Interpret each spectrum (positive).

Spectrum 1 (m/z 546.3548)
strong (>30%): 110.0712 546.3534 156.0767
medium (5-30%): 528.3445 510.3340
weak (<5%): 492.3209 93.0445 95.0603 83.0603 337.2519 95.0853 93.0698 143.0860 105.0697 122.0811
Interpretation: C30H48N3O6+; most likely C30H47N3O6 as [M+H]+. No structure assigned. Likely class: Steroids and steroid derivatives. Confidence 0.98. Retention time: 304 s.
Peaks:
83.0603 C4H7N2+
93.0445 C5H5N2+
95.0603 C5H7N2+
110.0712 C5H8N3+
156.0767 C6H10N3O2+
492.3209 C30H42N3O3+
510.3340 C30H44N3O4+
528.3445 C30H46N3O5+
546.3534 C30H48N3O6+ (precursor)
Chance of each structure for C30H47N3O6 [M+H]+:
His-CA, CC(CCC(=O)NC(Cc1cnc[nH]1)C(=O)O)C1CCC2C3C(O)CC4CC(O)CCC4(C)C3CC(O)C12C 0.14
His-bMCA, CC(CCC(=O)NC(Cc1cnc[nH]1)C(=O)O)C1CCC2C3C(O)C(O)C4CC(O)CCC4(C)C3CCC12C (in silico) 0.08
something else 0.78

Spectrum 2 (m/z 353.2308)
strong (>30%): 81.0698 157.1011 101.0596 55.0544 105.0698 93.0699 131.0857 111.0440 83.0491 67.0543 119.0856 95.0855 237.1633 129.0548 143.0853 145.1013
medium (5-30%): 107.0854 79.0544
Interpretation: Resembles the [M+H]+ spectrum of a known compound (CCC=CCC(O)C=CC1C(O)CC2OC(=CCCCC(=O)O)CC21, m/z 351.2166); the precursor differs by +H2. Formula C20H32O5, [M+H]+. The formula is firmer than the structure. Retention time: 309 s.
Peaks:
55.0544 C4H7+
67.0543 C5H7+
79.0544 C6H7+
81.0698 C6H9+
83.0491 C5H7O+
93.0699 C7H9+
95.0855 C7H11+
101.0596 C5H9O2+
105.0698 C8H9+
107.0854 C8H11+
111.0440 C6H7O2+
119.0856 C9H11+
129.0548 C6H9O3+
131.0857 C10H11+
143.0853 C11H11+
157.1011 C12H13+

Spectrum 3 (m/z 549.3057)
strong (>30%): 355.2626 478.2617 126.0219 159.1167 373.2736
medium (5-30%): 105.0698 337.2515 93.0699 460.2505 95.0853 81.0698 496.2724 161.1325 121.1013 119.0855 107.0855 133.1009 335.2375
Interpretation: Ion formula C30H45O9+; adduct and structure open. Likely class: Steroids and steroid derivatives. Confidence 0.99. Retention time: 310 s.
Peaks:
81.0698 C6H9+
93.0699 C7H9+
95.0853 C7H11+
105.0698 C8H9+
107.0855 C8H11+
119.0855 C9H11+
161.1325 C12H17+
335.2375 C24H31O+
337.2515 C24H33O+
355.2626 C24H35O2+
373.2736 C24H37O3+

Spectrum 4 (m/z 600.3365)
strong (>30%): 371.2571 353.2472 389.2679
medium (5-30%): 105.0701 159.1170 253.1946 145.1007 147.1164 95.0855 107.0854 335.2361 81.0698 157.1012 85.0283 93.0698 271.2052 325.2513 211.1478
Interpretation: C30H50NO11+; most likely C30H46O11 as [M+NH4]+. No structure assigned. Likely class: Steroids and steroid derivatives. Confidence 0.97. Retention time: 312 s.
Peaks:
81.0698 C6H9+
85.0283 C4H5O2+
93.0698 C7H9+
95.0855 C7H11+
105.0701 C8H9+
107.0854 C8H11+
147.1164 C11H15+
157.1012 C12H13+
211.1478 C16H19+
253.1946 C19H25+
271.2052 C19H27O+
325.2513 C23H33O+
371.2571 C24H35O3+
389.2679 C24H37O4+

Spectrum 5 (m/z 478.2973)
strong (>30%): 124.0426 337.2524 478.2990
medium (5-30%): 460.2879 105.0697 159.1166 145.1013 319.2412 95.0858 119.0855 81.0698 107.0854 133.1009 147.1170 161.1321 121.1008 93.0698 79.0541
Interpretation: Level 3: related to the [M+H-2H2O]+ ion of taurohyocholic acid, CC(CCC(=O)NCCS(=O)(=O)O)C1CCC2C3C(O)C(O)C4CC(O)CCC4(C)C3CCC12C, with +CH2 -O (-1.9793 Da). Ion formula C27H44NO4S+. The formula is firmer than the structure. Retention time: 320 s.
Peaks:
79.0541 C6H7+
81.0698 C6H9+
93.0698 C7H9+
95.0858 C7H11+
105.0697 C8H9+
107.0854 C8H11+
119.0855 C9H11+
124.0426 C3H10NO2S+
147.1170 C11H15+
161.1321 C12H17+
319.2412 C24H31+
337.2524 C24H33O+
478.2990 C27H44NO4S+ (precursor)

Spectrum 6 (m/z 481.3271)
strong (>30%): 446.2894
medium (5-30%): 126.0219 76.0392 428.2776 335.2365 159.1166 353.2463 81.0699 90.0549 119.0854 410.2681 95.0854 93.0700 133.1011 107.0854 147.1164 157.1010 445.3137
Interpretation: Ion formula probably C26H45N2O6+. Likely class: Steroids and steroid derivatives. Confidence 0.69. Retention time: 322 s.
Peaks:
76.0392 C2H6NO2+
81.0699 C6H9+
90.0549 C3H8NO2+
93.0700 C7H9+
95.0854 C7H11+
107.0854 C8H11+
119.0854 C9H11+
147.1164 C11H15+
157.1010 C12H13+
335.2365 C24H31O+
353.2463 C24H33O2+
410.2681 C26H36NO3+
428.2776 C26H38NO4+
446.2894 C26H40NO5+

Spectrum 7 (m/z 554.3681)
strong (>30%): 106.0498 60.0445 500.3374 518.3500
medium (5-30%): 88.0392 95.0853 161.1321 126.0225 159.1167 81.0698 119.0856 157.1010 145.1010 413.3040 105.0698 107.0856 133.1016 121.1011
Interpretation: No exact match. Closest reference: Ser-aMCA, CC(CCC(=O)NC(CO)C(=O)O)C1CCC2C3C(O)C(O)C4CC(O)CCC4(C)C3CCC12C ([M+H]+ 496.3269), shifted by +58.0419 (+C3H6O). That gives C30H51NO8 ([M+H]+). The scaffold is a hypothesis. Retention time: 323 s.
Peaks:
81.0698 C6H9+
88.0392 C3H6NO2+
95.0853 C7H11+
105.0698 C8H9+
106.0498 C3H8NO3+
107.0856 C8H11+
119.0856 C9H11+
157.1010 C12H13+
161.1321 C12H17+
413.3040 C27H41O3+
500.3374 C30H46NO5+

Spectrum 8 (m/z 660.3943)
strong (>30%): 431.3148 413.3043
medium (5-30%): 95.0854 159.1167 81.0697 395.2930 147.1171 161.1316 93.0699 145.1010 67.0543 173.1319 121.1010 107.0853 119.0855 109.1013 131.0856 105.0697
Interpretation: C33H58NO12+; most likely C33H54O12 as [M+NH4]+. No structure assigned. Likely class: Steroids and steroid derivatives. Confidence 0.95. Retention time: 326 s.
Peaks:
67.0543 C5H7+
81.0697 C6H9+
93.0699 C7H9+
95.0854 C7H11+
105.0697 C8H9+
107.0853 C8H11+
109.1013 C8H13+
119.0855 C9H11+
131.0856 C10H11+
147.1171 C11H15+
161.1316 C12H17+
173.1319 C13H17+
431.3148 C27H43O4+

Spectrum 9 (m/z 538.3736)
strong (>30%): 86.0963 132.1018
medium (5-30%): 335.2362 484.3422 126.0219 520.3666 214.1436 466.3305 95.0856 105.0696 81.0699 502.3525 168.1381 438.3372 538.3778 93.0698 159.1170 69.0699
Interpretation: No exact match. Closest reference: Ile-CA, CCC(C)C(NC(=O)CCC(C)C1CCC2C3C(O)CC4CC(O)CCC4(C)C3CC(O)C12C)C(=O)O ([M+H]+ 522.3789), shifted by +15.9949 (+O). Formula C30H51NO7, [M+H]+. The link is tentative. Retention time: 330 s.
Peaks:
81.0699 C6H9+
86.0963 C5H12N+
93.0698 C7H9+
95.0856 C7H11+
105.0696 C8H9+
132.1018 C6H14NO2+
168.1381 C10H18NO+
214.1436 C11H20NO3+
538.3778 C30H52NO7+ (precursor)

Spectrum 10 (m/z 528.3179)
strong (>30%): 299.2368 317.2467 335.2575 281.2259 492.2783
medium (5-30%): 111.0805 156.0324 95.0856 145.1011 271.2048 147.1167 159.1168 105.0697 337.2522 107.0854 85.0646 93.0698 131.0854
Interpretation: C27H46NO9+; most likely C27H42O9 as [M+NH4]+. No structure assigned. Confidence 0.97. Retention time: 332 s.
Peaks:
85.0646 C5H9O+
93.0698 C7H9+
95.0856 C7H11+
105.0697 C8H9+
107.0854 C8H11+
111.0805 C7H11O+
131.0854 C10H11+
147.1167 C11H15+
271.2048 C19H27O+
281.2259 C21H29+
299.2368 C21H31O+
317.2467 C21H33O2+
335.2575 C21H35O3+
337.2522 C24H33O+

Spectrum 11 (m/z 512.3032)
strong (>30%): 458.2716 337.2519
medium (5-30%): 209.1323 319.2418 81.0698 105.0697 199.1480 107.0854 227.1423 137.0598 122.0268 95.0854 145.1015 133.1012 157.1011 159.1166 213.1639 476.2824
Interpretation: Formula C27H45NO6S, ion [M+H]+. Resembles Cys-CA (C1CC(O)CC2CC(O)C3C(CC(O)C4(C)C(C(C)CCC(=O)NC(CS)C(=O)O)CCC34)C12C) but not peak for peak; possibly an isomer. Retention time: 341 s.
Peaks:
81.0698 C6H9+
95.0854 C7H11+
105.0697 C8H9+
107.0854 C8H11+
122.0268 C3H8NO2S+
157.1011 C12H13+
199.1480 C15H19+
209.1323 C16H17+
213.1639 C16H21+
227.1423 C16H19O+
319.2418 C24H31+
337.2519 C24H33O+
458.2716 C27H40NO3S+

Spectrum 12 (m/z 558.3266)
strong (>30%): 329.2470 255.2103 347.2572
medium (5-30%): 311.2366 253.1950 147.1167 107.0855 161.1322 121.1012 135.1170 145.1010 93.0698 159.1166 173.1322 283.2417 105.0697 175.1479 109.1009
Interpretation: C28H48NO10+; most likely C28H44O10 as [M+NH4]+. No structure assigned. Likely class: Steroids and steroid derivatives. Confidence 0.98. Retention time: 347 s.
Peaks:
93.0698 C7H9+
105.0697 C8H9+
107.0855 C8H11+
109.1009 C8H13+
135.1170 C10H15+
147.1167 C11H15+
161.1322 C12H17+
173.1322 C13H17+
175.1479 C13H19+
253.1950 C19H25+
255.2103 C19H27+
283.2417 C21H31+
329.2470 C22H33O2+
347.2572 C22H35O3+

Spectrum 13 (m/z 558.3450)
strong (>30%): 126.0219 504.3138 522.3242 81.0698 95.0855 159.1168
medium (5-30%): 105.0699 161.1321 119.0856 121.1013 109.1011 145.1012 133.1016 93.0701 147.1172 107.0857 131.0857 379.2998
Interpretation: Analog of Taurodeoxycholic acid (CC(CCC(=O)NCCS(=O)(=O)O)C1CCC2C3CCC4CC(O)CCC4(C)C3CC(O)C12C); mass difference +58.0419, +C3H6O. That gives C29H51NO7S ([M+H]+). Treat the relationship as a lead only. Retention time: 354 s.
Peaks:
81.0698 C6H9+
93.0701 C7H9+
95.0855 C7H11+
105.0699 C8H9+
107.0857 C8H11+
109.1011 C8H13+
119.0856 C9H11+
126.0219 C2H8NO3S+
131.0857 C10H11+
147.1172 C11H15+
161.1321 C12H17+
379.2998 C27H39O+
522.3242 C29H48NO5S+

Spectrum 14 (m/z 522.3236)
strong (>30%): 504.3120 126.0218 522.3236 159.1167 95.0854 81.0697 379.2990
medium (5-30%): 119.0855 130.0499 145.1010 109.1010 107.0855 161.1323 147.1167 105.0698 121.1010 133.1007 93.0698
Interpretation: Ion formula C29H48NO5S+; adduct and structure open. Likely class: Steroids and steroid derivatives. Confidence 0.97. May be an in-source fragment of scan 13. Retention time: 355 s.
Peaks:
81.0697 C6H9+
93.0698 C7H9+
95.0854 C7H11+
105.0698 C8H9+
107.0855 C8H11+
109.1010 C8H13+
119.0855 C9H11+
126.0218 C2H8NO3S+
130.0499 C5H8NO3+
147.1167 C11H15+
161.1323 C12H17+
379.2990 C27H39O+
504.3120 C29H46NO4S+
522.3236 C29H48NO5S+ (precursor)

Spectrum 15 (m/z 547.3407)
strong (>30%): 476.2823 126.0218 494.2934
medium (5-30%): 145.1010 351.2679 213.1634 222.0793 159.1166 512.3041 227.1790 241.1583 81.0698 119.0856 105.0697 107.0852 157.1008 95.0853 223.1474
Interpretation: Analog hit: Taurocholic acid | CC(CCC(=O)NCCS(=O)(=O)O)C1CCC2C3C(O)CC4CC(O)CCC4(C)C3CC(O)C12C | [M+NH4]+ | delta +14.0157 | +CH2. Likely C27H47NO7S, observed as [M+NH4]+. Suggests one more CH2 (methylated form or homolog). The formula is firmer than the structure. Retention time: 358 s.
Peaks:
81.0698 C6H9+
95.0853 C7H11+
105.0697 C8H9+
107.0852 C8H11+
119.0856 C9H11+
126.0218 C2H8NO3S+
157.1008 C12H13+
213.1634 C16H21+
222.0793 C8H16NO4S+
227.1790 C17H23+
241.1583 C17H21O+
476.2823 C27H42NO4S+
494.2934 C27H44NO5S+
512.3041 C27H46NO6S+

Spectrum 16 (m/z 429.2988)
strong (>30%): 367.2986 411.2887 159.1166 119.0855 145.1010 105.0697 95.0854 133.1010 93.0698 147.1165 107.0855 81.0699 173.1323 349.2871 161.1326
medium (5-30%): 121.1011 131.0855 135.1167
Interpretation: Ion formula C27H41O4+; adduct and structure open. Likely class: Steroids and steroid derivatives. May be an in-source fragment. Confidence 0.99. Retention time: 360 s.
Peaks:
81.0699 C6H9+
93.0698 C7H9+
95.0854 C7H11+
105.0697 C8H9+
107.0855 C8H11+
119.0855 C9H11+
131.0855 C10H11+
135.1167 C10H15+
147.1165 C11H15+
161.1326 C12H17+
173.1323 C13H17+
349.2871 C26H37+
367.2986 C26H39O+
411.2887 C27H39O3+

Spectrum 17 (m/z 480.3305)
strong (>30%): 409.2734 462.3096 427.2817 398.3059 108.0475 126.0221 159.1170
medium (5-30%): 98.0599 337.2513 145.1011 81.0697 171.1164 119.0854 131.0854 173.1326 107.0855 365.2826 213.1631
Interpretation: Ion formula C27H46NO6+; adduct and structure open. Likely class: Steroids and steroid derivatives. Confidence 0.96. Retention time: 366 s.
Peaks:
81.0697 C6H9+
107.0855 C8H11+
119.0854 C9H11+
131.0854 C10H11+
171.1164 C13H15+
173.1326 C13H17+
213.1631 C16H21+
337.2513 C24H33O+
365.2826 C26H37O+
398.3059 C26H40NO2+
409.2734 C27H37O3+
427.2817 C27H39O4+

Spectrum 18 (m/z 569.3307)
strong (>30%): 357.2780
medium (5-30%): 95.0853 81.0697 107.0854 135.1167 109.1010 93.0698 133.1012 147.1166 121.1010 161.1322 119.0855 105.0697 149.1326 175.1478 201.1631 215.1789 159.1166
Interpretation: Tentative: 23-carboxy-7-hydroxy-24-norcholan-3-yl b-D-glucopyranosiduronic acid (C30H48O10, [M+H]+), CC(CCC(=O)O)C1CCC2C3C(O)CC4CC(OC5OC(C(=O)O)C(O)C(O)C5O)CCC4(C)C3CCC12C, or a close isomer. Ambiguous: CC(CCC(=O)O)C1CCC2C3CCC4CC(OC5OC(C(=O)O)C(O)C(O)C5O)CCC4(C)C3CC(O)C12C fits too. Retention time: 366 s.
Peaks:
107.0854 C8H11+
109.1010 C8H13+
135.1167 C10H15+
147.1166 C11H15+
149.1326 C11H17+
161.1322 C12H17+
175.1478 C13H19+
201.1631 C15H21+
215.1789 C16H23+
357.2780 C24H37O2+

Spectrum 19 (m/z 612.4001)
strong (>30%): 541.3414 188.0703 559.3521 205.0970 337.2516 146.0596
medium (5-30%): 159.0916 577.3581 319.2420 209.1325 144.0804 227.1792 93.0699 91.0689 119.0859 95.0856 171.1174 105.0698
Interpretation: C35H54N3O6+; most likely C35H50N2O6 as [M+NH4]+. No structure assigned. Likely class: Steroids and steroid derivatives. Confidence 0.97. Retention time: 380 s.
Peaks:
93.0699 C7H9+
95.0856 C7H11+
105.0698 C8H9+
119.0859 C9H11+
144.0804 C10H10N+
146.0596 C9H8NO+
159.0916 C10H11N2+
171.1174 C13H15+
188.0703 C11H10NO2+
205.0970 C11H13N2O2+
209.1325 C16H17+
227.1792 C17H23+
319.2420 C24H31+
337.2516 C24H33O+
541.3414 C35H45N2O3+
559.3521 C35H47N2O4+
Chance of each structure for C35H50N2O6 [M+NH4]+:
Trp-CA, CC(CCC(=O)NC(Cc1c[nH]c2ccccc12)C(=O)O)C1CCC2C3C(O)CC4CC(O)CCC4(C)C3CC(O)C12C 0.22
Trp-bMCA, CC(CCC(=O)NC(Cc1c[nH]c2ccccc12)C(=O)O)C1CCC2C3C(O)C(O)C4CC(O)CCC4(C)C3CCC12C (in silico) 0.13
something else 0.65

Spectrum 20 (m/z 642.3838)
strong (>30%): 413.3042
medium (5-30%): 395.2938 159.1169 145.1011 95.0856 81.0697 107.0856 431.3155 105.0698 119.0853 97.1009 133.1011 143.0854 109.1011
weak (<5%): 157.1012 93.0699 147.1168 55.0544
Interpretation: C33H56NO11+; most likely C33H52O11 as [M+NH4]+. No structure assigned. Likely class: Steroids and steroid derivatives. Confidence 0.99. Retention time: 382 s.
Peaks:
55.0544 C4H7+
81.0697 C6H9+
93.0699 C7H9+
95.0856 C7H11+
97.1009 C7H13+
105.0698 C8H9+
107.0856 C8H11+
109.1011 C8H13+
119.0853 C9H11+
143.0854 C11H11+
147.1168 C11H15+
157.1012 C12H13+
413.3042 C27H41O3+
431.3155 C27H43O4+

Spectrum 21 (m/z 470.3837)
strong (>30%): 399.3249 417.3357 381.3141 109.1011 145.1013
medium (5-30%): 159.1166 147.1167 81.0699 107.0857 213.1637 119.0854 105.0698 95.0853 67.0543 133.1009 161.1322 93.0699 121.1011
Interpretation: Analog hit: a known compound | CCC1C(O)C2C(CC(O)C3(C)C(C(C)CC(C)C(=O)O)CCC23)C2(C)CCC(O)CC12 | [M+NH4]+ | delta +2.0157 | +H2. That gives C27H48O5 ([M+NH4]+). Suggests two more hydrogens (a reduced form). Treat the relationship as a lead only. Retention time: 383 s.
Peaks:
67.0543 C5H7+
81.0699 C6H9+
93.0699 C7H9+
95.0853 C7H11+
105.0698 C8H9+
107.0857 C8H11+
109.1011 C8H13+
119.0854 C9H11+
147.1167 C11H15+
161.1322 C12H17+
213.1637 C16H21+
399.3249 C27H43O2+
417.3357 C27H45O3+

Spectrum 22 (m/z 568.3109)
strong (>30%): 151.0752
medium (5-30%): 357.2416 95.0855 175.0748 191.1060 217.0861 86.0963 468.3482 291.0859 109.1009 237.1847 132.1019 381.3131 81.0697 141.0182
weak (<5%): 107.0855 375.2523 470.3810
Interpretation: C29H46NO10+; most likely C29H42O10 as [M+NH4]+. No structure assigned. Confidence 0.95. Retention time: 386 s.
Peaks:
81.0697 C6H9+
95.0855 C7H11+
107.0855 C8H11+
109.1009 C8H13+
141.0182 C6H5O4+
151.0752 C9H11O2+
175.0748 C11H11O2+
191.1060 C12H15O2+
217.0861 C13H13O3+
237.1847 C15H25O2+
291.0859 C15H15O6+
357.2416 C23H33O3+
375.2523 C23H35O4+
381.3131 C27H41O+

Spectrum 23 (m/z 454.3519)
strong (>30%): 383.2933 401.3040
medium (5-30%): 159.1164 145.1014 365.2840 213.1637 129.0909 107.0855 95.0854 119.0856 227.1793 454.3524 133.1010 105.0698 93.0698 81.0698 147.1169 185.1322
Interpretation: Level 3: related to the [M+NH4]+ ion of trihydroxycholestanoic acid, CC(CCCC(C)C1CCC2C3C(O)CC4CC(O)CCC4(C)C3CC(O)C12C)C(=O)O, with -CH2 (-14.0157 Da). That gives C26H44O5 ([M+NH4]+). Suggests one CH2 fewer (demethylated form or lower homolog). Treat the relationship as a lead only. Retention time: 386 s.
Peaks:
81.0698 C6H9+
93.0698 C7H9+
95.0854 C7H11+
105.0698 C8H9+
107.0855 C8H11+
119.0856 C9H11+
147.1169 C11H15+
185.1322 C14H17+
213.1637 C16H21+
227.1793 C17H23+
365.2840 C26H37O+
383.2933 C26H39O2+
401.3040 C26H41O3+
454.3524 C26H48NO5+ (precursor)

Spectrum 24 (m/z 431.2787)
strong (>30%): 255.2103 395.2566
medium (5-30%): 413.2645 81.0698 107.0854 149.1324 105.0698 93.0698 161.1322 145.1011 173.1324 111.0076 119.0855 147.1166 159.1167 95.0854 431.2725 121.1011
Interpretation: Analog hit: Bufalin | CC12CCC(O)CC1CCC1C2CCC2(C)C(c3ccc(=O)oc3)CCC12O | [M+H]+ | delta +44.0262 | +C2H4O. Likely C26H38O5, observed as [M+H]+. The link is tentative. Retention time: 388 s.
Peaks:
81.0698 C6H9+
93.0698 C7H9+
95.0854 C7H11+
105.0698 C8H9+
107.0854 C8H11+
119.0855 C9H11+
147.1166 C11H15+
149.1324 C11H17+
161.1322 C12H17+
173.1324 C13H17+
255.2103 C19H27+
395.2566 C26H35O3+

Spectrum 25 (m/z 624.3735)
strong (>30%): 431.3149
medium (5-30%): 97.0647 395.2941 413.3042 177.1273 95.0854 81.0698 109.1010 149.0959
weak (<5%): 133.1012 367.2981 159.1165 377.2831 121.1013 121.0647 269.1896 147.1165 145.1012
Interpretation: C33H54NO10+; most likely C33H50O10 as [M+NH4]+. No structure assigned. Confidence 0.98. Retention time: 388 s.
Peaks:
81.0698 C6H9+
95.0854 C7H11+
97.0647 C6H9O+
109.1010 C8H13+
149.0959 C10H13O+
177.1273 C12H17O+
367.2981 C26H39O+
395.2941 C27H39O2+
413.3042 C27H41O3+
431.3149 C27H43O4+

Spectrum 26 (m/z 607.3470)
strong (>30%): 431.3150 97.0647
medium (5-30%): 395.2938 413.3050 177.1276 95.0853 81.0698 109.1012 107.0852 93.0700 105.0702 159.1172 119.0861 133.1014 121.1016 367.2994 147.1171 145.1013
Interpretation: C33H51O10+; most likely C33H50O10 as [M+H]+. No structure assigned. Likely class: Steroids and steroid derivatives. Confidence 0.97. Retention time: 389 s.
Peaks:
81.0698 C6H9+
93.0700 C7H9+
95.0853 C7H11+
97.0647 C6H9O+
105.0702 C8H9+
107.0852 C8H11+
109.1012 C8H13+
119.0861 C9H11+
147.1171 C11H15+
177.1276 C12H17O+
367.2994 C26H39O+
395.2938 C27H39O2+
413.3050 C27H41O3+
431.3150 C27H43O4+

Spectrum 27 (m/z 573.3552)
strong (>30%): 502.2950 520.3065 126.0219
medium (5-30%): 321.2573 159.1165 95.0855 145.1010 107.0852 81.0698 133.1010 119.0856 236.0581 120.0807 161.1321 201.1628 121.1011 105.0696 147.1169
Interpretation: C29H53N2O7S+; most likely C29H49NO7S as [M+NH4]+. No structure assigned. Likely class: Steroids and steroid derivatives. Confidence 0.97. Retention time: 390 s.
Peaks:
81.0698 C6H9+
95.0855 C7H11+
105.0696 C8H9+
107.0852 C8H11+
119.0856 C9H11+
120.0807 C8H10N+
126.0219 C2H8NO3S+
147.1169 C11H15+
161.1321 C12H17+
201.1628 C15H21+
236.0581 C8H14NO5S+
321.2573 C16H37N2O2S+
502.2950 C26H46O7S+•
520.3065 C29H46NO5S+

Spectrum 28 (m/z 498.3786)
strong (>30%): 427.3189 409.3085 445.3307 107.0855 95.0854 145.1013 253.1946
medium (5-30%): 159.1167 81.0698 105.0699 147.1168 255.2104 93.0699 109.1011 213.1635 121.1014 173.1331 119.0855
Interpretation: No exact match. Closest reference: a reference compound, CCC1C(O)C2C(CC(O)C3(C)C(C(C)CC(C)C(=O)O)CCC23)C2(C)CCC(O)CC12 ([M+NH4]+ 468.3684), shifted by +30.0106 (+CH2O). So [M+NH4]+ of C28H48O6. The link is tentative. Retention time: 391 s.
Peaks:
81.0698 C6H9+
93.0699 C7H9+
95.0854 C7H11+
105.0699 C8H9+
107.0855 C8H11+
109.1011 C8H13+
119.0855 C9H11+
147.1168 C11H15+
173.1331 C13H17+
213.1635 C16H21+
253.1946 C19H25+
427.3189 C28H43O3+
445.3307 C28H45O4+

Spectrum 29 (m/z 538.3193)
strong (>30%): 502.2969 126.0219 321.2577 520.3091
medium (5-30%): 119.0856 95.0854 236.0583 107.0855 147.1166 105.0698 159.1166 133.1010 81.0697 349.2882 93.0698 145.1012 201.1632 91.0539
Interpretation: Ion formula C29H48NO6S+; adduct and structure open. Confidence 0.97. Retention time: 398 s.
Peaks:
81.0697 C6H9+
91.0539 C7H7+
93.0698 C7H9+
95.0854 C7H11+
105.0698 C8H9+
107.0855 C8H11+
119.0856 C9H11+
126.0219 C2H8NO3S+
147.1166 C11H15+
201.1632 C15H21+
236.0583 C8H14NO5S+
321.2577 C24H33+
349.2882 C26H37+
502.2969 C29H44NO4S+
520.3091 C29H46NO5S+

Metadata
Organism or sample type: Mus musculus
MS platform: Q Exactive
Study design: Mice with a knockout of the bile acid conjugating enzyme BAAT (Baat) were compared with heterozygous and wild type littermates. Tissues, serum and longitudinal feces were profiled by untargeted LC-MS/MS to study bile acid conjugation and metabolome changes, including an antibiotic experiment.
Run details: material: gallbladder; extract: 70% methanol; genotype: Baat knockout
Data set: BAAT knockout mouse metabolome
Tags: Mouse, bile acid, BAAT
Repository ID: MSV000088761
